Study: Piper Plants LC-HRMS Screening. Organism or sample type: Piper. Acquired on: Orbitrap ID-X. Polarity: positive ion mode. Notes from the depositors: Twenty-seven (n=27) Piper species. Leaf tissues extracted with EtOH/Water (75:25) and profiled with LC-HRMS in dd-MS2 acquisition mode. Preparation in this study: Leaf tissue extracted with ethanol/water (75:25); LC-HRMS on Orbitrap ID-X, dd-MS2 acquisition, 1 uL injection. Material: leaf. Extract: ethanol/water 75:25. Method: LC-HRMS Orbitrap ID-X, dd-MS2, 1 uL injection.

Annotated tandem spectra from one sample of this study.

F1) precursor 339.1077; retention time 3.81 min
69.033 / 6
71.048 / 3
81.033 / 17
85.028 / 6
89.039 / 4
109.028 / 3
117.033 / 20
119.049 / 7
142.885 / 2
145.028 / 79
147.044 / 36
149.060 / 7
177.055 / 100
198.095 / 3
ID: Composition C16H19O8+; not identified further.
Peak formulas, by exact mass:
177.055 = C10H9O3+
149.060 = C9H9O2+
147.044 = C9H7O2+
145.028 = C9H5O2+
119.049 = C8H7O+
117.033 = C8H5O+
89.039 = C7H5+
85.028 = C4H5O2+
81.033 = C5H5O+
69.033 = C4H5O+

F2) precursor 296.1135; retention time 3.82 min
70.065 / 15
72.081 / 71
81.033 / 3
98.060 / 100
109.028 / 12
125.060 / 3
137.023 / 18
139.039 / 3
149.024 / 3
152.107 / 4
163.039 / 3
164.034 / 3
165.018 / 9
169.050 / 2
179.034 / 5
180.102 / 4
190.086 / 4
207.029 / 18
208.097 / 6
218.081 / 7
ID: C14H18NO6+; most likely C14H17NO6 as [M+H]+. No structure assigned.
Peak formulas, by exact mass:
218.081 = C12H12NO3+ loss of C2H6O3
208.097 = C11H14NO3+ loss of C3H4O3
207.029 = C10H7O5+ loss of C4H11NO
190.086 = C11H12NO2+
180.102 = C10H14NO2+
179.034 = C9H7O4+
165.018 = C8H5O4+
137.023 = C7H5O3+
109.028 = C6H5O2+
98.060 = C5H8NO+
72.081 = C4H10N+
70.065 = C4H8N+

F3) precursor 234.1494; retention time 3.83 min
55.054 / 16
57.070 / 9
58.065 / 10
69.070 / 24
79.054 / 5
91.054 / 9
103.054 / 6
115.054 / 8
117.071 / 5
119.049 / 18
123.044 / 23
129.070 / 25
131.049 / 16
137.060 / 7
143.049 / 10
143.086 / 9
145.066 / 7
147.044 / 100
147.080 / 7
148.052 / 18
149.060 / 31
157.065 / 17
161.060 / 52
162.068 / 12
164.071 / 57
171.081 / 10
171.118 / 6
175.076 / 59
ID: Composition C14H20NO2+; not identified further.
Peak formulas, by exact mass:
175.076 = C11H11O2+ loss of C3H9N
171.081 = C12H11O+ loss of C2H9NO
164.071 = C9H10NO2+ loss of C5H10
162.068 = C10H10O2+•
161.060 = C10H9O2+ loss of C4H11N
157.065 = C11H9O+ loss of C3H11NO
149.060 = C9H9O2+ loss of C5H11N
148.052 = C9H8O2+•
147.080 = C10H11O+ loss of C4H9NO
147.044 = C9H7O2+ loss of C5H13N
145.066 = C10H9O+ loss of C4H11NO
143.086 = C11H11+ loss of C3H9NO2
137.060 = C8H9O2+ loss of C6H11N
131.049 = C9H7O+
129.070 = C10H9+
123.044 = C7H7O2+
119.049 = C8H7O+
117.071 = C9H9+
115.054 = C9H7+
103.054 = C8H7+
91.054 = C7H7+
79.054 = C6H7+
69.070 = C5H9+
58.065 = C3H8N+
57.070 = C4H9+
55.054 = C4H7+

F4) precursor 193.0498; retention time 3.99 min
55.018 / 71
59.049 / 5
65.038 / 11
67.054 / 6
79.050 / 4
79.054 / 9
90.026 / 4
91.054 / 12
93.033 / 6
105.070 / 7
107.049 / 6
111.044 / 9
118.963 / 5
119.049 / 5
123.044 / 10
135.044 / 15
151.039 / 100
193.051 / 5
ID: Composition C10H9O4+; not identified further.
Peak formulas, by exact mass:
193.051 = precursor
151.039 = C8H7O3+ loss of C2H2O
135.044 = C8H7O2+ loss of C2H2O2
123.044 = C7H7O2+ loss of C3H2O2
119.049 = C8H7O+ loss of C2H2O3
111.044 = C6H7O2+ loss of C4H2O2
107.049 = C7H7O+ loss of C3H2O3
105.070 = C8H9+ loss of C2O4
93.033 = C6H5O+
91.054 = C7H7+
79.054 = C6H7+
65.038 = C5H5+
55.018 = C3H3O+

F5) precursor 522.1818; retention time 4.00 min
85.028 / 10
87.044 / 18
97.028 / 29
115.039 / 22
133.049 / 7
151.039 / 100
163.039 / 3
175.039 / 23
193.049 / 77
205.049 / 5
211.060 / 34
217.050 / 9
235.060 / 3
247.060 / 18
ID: Ion formula probably C21H32NO14+.
Peak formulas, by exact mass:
247.060 = C13H11O5+
217.050 = C12H9O4+
211.060 = C10H11O5+
205.049 = C11H9O4+
193.049 = C10H9O4+
175.039 = C10H7O3+
151.039 = C8H7O3+
133.049 = C5H9O4+
115.039 = C5H7O3+
97.028 = C5H5O2+
87.044 = C4H7O2+
85.028 = C4H5O2+

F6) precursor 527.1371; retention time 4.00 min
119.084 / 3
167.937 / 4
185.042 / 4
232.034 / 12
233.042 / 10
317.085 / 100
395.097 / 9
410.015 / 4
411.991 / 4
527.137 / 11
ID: C21H28NaO14+; most likely C21H28O14 as [M+Na]+. No structure assigned.
Peak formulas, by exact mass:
527.137 = precursor
395.097 = C18H19O10+
317.085 = C11H18NaO9+
233.042 = C10H10NaO5+
232.034 = C10H9NaO5+•

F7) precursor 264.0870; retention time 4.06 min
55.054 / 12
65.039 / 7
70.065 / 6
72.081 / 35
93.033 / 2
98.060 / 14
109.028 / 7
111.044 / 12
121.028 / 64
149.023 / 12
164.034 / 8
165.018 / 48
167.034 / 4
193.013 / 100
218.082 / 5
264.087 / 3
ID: C13H14NO5+; most likely C13H13NO5 as [M+H]+. No structure assigned.
Peak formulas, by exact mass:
264.087 = precursor
218.082 = C12H12NO3+ loss of CH2O2
193.013 = C9H5O5+ loss of C4H9N
165.018 = C8H5O4+ loss of C5H9NO
164.034 = C8H6NO3+
149.023 = C8H5O3+
121.028 = C7H5O2+
111.044 = C6H7O2+
109.028 = C6H5O2+
98.060 = C5H8NO+
70.065 = C4H8N+
65.039 = C5H5+
55.054 = C4H7+

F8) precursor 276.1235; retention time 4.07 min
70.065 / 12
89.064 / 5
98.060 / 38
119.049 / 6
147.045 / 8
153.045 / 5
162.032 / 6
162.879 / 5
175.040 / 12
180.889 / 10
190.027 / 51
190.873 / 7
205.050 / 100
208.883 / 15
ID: C15H18NO4+; most likely C15H17NO4 as [M+H]+. No structure assigned.
Peak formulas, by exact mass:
205.050 = C11H9O4+ loss of C4H9N
190.027 = C10H6O4+•
147.045 = C9H7O2+
119.049 = C8H7O+
98.060 = C5H8NO+
70.065 = C4H8N+
Chance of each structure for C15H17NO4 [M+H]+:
COc1cc2c(cc1C=CC(=O)N1CCCC1)OCO2: 0.49
COc1cc(C=CC(=O)N2CCCC2)cc2c1OCO2: 0.05
other: 0.46

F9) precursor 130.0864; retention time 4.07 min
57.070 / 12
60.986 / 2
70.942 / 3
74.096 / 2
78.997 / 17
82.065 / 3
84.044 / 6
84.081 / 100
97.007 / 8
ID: C6H12NO2+; most likely C6H11NO2 as [M+H]+. No structure assigned.
Peak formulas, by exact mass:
84.081 = C5H10N+ loss of CH2O2
84.044 = C4H6NO+ loss of C2H6O
57.070 = C4H9+ loss of C2H3NO2
Chance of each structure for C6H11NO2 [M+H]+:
Pipecolic acid, O=C(O)C1CCCCN1: 0.23
N-Methyl-L-proline, CN1CCCC1C(=O)O: 0.04
other: 0.73

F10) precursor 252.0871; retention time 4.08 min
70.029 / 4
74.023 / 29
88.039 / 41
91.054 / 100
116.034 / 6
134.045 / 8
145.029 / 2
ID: C12H13NO5, seen as [M+H]+. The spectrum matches Phenylacetylaspartic acid, O=C(O)CC(NC(=O)Cc1ccccc1)C(=O)O (MSI level 2).
Peak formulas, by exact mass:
134.045 = C4H8NO4+
116.034 = C4H6NO3+
91.054 = C7H7+ benzyl/tropylium
88.039 = C3H6NO2+
74.023 = C2H4NO2+
70.029 = C3H4NO+

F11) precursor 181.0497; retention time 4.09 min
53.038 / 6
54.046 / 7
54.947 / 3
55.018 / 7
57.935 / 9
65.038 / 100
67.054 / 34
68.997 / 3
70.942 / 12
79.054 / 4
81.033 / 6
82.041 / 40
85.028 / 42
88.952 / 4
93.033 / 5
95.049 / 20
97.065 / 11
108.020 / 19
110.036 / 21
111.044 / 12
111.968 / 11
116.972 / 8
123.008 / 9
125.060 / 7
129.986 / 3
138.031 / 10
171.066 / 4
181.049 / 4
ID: Composition C9H9O4+; not identified further. Class: Benzene and substituted derivatives.
Peak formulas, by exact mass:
181.049 = precursor
125.060 = C7H9O2+ loss of C2O2
111.044 = C6H7O2+ loss of C3H2O2
110.036 = C6H6O2+•
108.020 = C6H4O2+•
97.065 = C6H9O+ loss of C3O3
95.049 = C6H7O+ loss of C3H2O3
93.033 = C6H5O+ loss of C3H4O3
85.028 = C4H5O2+ loss of C5H4O2
81.033 = C5H5O+
79.054 = C6H7+
67.054 = C5H7+
65.038 = C5H5+
55.018 = C3H3O+
53.038 = C4H5+

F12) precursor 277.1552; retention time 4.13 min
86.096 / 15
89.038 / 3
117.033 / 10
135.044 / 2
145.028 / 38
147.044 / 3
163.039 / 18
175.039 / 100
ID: C15H21N2O3+; most likely C15H20N2O3 as [M+H]+. No structure assigned. Class: Cinnamic acids and derivatives.
Peak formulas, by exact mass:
175.039 = C10H7O3+
163.039 = C9H7O3+
145.028 = C9H5O2+
117.033 = C8H5O+
86.096 = C5H12N+
Chance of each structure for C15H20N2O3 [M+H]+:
NCCCCCNC(=O)C=Cc1ccc2c(c1)OCO2 (in silico): 0.17
other: 0.83

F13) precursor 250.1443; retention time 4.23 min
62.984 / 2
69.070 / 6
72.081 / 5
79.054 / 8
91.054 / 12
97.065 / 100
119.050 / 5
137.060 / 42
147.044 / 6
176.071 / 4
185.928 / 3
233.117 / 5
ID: Composition C14H20NO3+; not identified further.
Peak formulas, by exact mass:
233.117 = C14H17O3+ loss of NH3
147.044 = C9H7O2+
137.060 = C8H9O2+
119.050 = C8H7O+
97.065 = C6H9O+
91.054 = C7H7+
79.054 = C6H7+
72.081 = C4H10N+
69.070 = C5H9+

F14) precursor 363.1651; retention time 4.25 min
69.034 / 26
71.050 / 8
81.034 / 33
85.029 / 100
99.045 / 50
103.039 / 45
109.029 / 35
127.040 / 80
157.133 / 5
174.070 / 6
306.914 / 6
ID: Composition C16H27O9+; not identified further.
Peak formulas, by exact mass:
127.040 = C6H7O3+
109.029 = C6H5O2+
103.039 = C4H7O3+
99.045 = C5H7O2+
85.029 = C4H5O2+
81.034 = C5H5O+
71.050 = C4H7O+
69.034 = C4H5O+

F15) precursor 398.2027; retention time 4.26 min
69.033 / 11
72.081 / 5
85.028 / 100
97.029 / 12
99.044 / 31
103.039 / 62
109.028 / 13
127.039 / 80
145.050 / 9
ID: C16H32NO10+; most likely C16H28O10 as [M+NH4]+. No structure assigned.
Peak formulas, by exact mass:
145.050 = C6H9O4+
127.039 = C6H7O3+
109.028 = C6H5O2+
103.039 = C4H7O3+
99.044 = C5H7O2+
97.029 = C5H5O2+
85.028 = C4H5O2+
69.033 = C4H5O+
Chance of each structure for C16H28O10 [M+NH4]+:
CCC(C)OC1OC(COC(=O)CC(C)(O)CC(=O)O)C(O)C(O)C1O (in silico): 0.09
CCCCOC1OC(COC(=O)CC(C)(O)CC(=O)O)C(O)C(O)C1O (in silico): 0.04
CC(C)COC1OC(COC(=O)CC(C)(O)CC(=O)O)C(O)C(O)C1O (in silico): 0.03
other: 0.84

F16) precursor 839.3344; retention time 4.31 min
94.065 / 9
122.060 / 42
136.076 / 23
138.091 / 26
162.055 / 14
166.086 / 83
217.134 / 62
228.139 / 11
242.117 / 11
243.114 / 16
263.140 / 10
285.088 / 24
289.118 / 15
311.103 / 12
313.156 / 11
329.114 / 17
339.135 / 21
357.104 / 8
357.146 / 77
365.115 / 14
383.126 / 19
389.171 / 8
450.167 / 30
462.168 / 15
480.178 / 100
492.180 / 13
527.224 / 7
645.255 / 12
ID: C41H51N4O15+; most likely C41H50N4O15 as [M+H]+. No structure assigned. Class: Tetrapyrroles and derivatives.
Peak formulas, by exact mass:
527.224 = C24H35N2O11+
492.180 = C31H26NO5+
389.171 = C20H25N2O6+
365.115 = C8H21N4O12+
357.146 = C19H21N2O5+
357.104 = C13H17N4O8+
339.135 = C22H17N3O+•
329.114 = C17H17N2O5+
313.156 = C21H19N3+•
311.103 = C17H15N2O4+
289.118 = C15H17N2O4+
243.114 = C14H15N2O2+
242.117 = C15H16NO2+
228.139 = C15H18NO+
217.134 = C13H17N2O+
166.086 = C9H12NO2+
162.055 = C9H8NO2+
138.091 = C8H12NO+
136.076 = C8H10NO+
122.060 = C7H8NO+
94.065 = C6H8N+
Chance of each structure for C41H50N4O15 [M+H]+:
Ep-PxB-2, COC(=O)C1C(=O)c2c([nH]c(Cc3[nH]c(C=O)c(C)c3CCOC3OC(CO)C(O)C(O)C3O)c2C)C1c1[nH]c(C=C2NC(=O)C(C(O)CO)=C2C)c(C)c1CCC(=O)O: 0.11
other: 0.89

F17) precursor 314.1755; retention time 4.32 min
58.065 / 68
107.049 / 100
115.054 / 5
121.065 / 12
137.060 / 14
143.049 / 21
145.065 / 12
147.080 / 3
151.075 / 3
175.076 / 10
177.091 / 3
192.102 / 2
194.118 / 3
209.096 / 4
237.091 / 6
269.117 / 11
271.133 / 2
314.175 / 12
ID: [M]+ of C19H24NO3: Lotusine, COc1cc2c(cc1O)CC[N+](C)(C)C2Cc1ccc(O)cc1, or an isomer much like it. Class: Isoquinolines and derivatives.
Peak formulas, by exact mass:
314.175 = precursor
269.117 = C17H17O3+ loss of C2H7N
237.091 = C16H13O2+ loss of C3H11NO
209.096 = C15H13O+
175.076 = C11H11O2+
145.065 = C10H9O+
143.049 = C10H7O+
137.060 = C8H9O2+
121.065 = C8H9O+
115.054 = C9H7+
107.049 = C7H7O+
58.065 = C3H8N+
Chance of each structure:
Lotusine, COc1cc2c(cc1O)CC[N+](C)(C)C2Cc1ccc(O)cc1 as [M]+: 0.27
Magnocurarine, COc1cc2c(cc1O)C(Cc1ccc([O-])cc1)[N+](C)(C)CC2 as [M]+: 0.12
Oblongine, COc1ccc2c(c1O)C(Cc1ccc(O)cc1)[N+](C)(C)CC2 as [M]+: 0.08
other: 0.53

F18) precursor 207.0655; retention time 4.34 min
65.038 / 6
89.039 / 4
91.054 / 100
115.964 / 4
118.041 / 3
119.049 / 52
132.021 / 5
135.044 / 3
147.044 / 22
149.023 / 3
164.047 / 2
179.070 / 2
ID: Composition C11H11O4+; not identified further. Class: Cinnamic acids and derivatives.
Peak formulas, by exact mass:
147.044 = C9H7O2+ loss of C2H4O2
119.049 = C8H7O+ loss of C3H4O3
91.054 = C7H7+
89.039 = C7H5+
65.038 = C5H5+

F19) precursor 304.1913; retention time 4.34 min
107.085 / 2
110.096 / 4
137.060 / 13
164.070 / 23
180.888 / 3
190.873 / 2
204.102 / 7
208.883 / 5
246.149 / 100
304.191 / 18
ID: Composition C18H26NO3+; not identified further.
Peak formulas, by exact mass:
304.191 = precursor
246.149 = C15H20NO2+ loss of C3H6O
204.102 = C12H14NO2+
164.070 = C9H10NO2+
137.060 = C8H9O2+

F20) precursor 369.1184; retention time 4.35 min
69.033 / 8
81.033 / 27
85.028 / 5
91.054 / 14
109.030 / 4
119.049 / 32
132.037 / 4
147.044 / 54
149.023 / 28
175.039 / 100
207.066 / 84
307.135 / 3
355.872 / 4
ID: Composition C17H21O9+; not identified further. Class: Cinnamic acids and derivatives.
Peak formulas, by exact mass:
207.066 = C11H11O4+
175.039 = C10H7O3+
149.023 = C8H5O3+
147.044 = C9H7O2+
119.049 = C8H7O+
91.054 = C7H7+
85.028 = C4H5O2+
81.033 = C5H5O+
69.033 = C4H5O+

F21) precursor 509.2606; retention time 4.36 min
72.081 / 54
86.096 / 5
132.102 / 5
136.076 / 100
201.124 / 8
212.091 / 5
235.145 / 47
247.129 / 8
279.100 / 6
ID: C24H37N4O8+; most likely C24H36N4O8 as [M+H]+. No structure assigned.
Peak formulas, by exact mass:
247.129 = C10H19N2O5+
235.145 = C13H19N2O2+
212.091 = C10H14NO4+
201.124 = C9H17N2O3+
136.076 = C8H10NO+
132.102 = C6H14NO2+
86.096 = C5H12N+
72.081 = C4H10N+
Chance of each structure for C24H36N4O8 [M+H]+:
CC(C)CC(NC(=O)C(CC(=O)O)NC(=O)C(Cc1ccc(O)cc1)NC(=O)C(N)C(C)C)C(=O)O (in silico): 0.13
CCC(C)C(NC(=O)C(CC(=O)O)NC(=O)C(Cc1ccc(O)cc1)NC(=O)C(N)C(C)C)C(=O)O (in silico): 0.03
other: 0.84

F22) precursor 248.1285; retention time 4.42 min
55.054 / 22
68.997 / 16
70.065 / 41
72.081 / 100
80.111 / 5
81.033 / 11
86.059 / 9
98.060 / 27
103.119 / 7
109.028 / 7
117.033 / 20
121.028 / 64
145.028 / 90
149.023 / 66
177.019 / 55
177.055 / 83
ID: Composition C14H18NO3+; not identified further. Class: Cinnamic acids and derivatives.
Peak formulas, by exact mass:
177.055 = C10H9O3+ loss of C4H9N
149.023 = C8H5O3+ loss of C6H13N
145.028 = C9H5O2+
121.028 = C7H5O2+
117.033 = C8H5O+
109.028 = C6H5O2+
98.060 = C5H8NO+
86.059 = C4H8NO+
81.033 = C5H5O+
72.081 = C4H10N+
70.065 = C4H8N+
68.997 = C3HO2+
55.054 = C4H7+
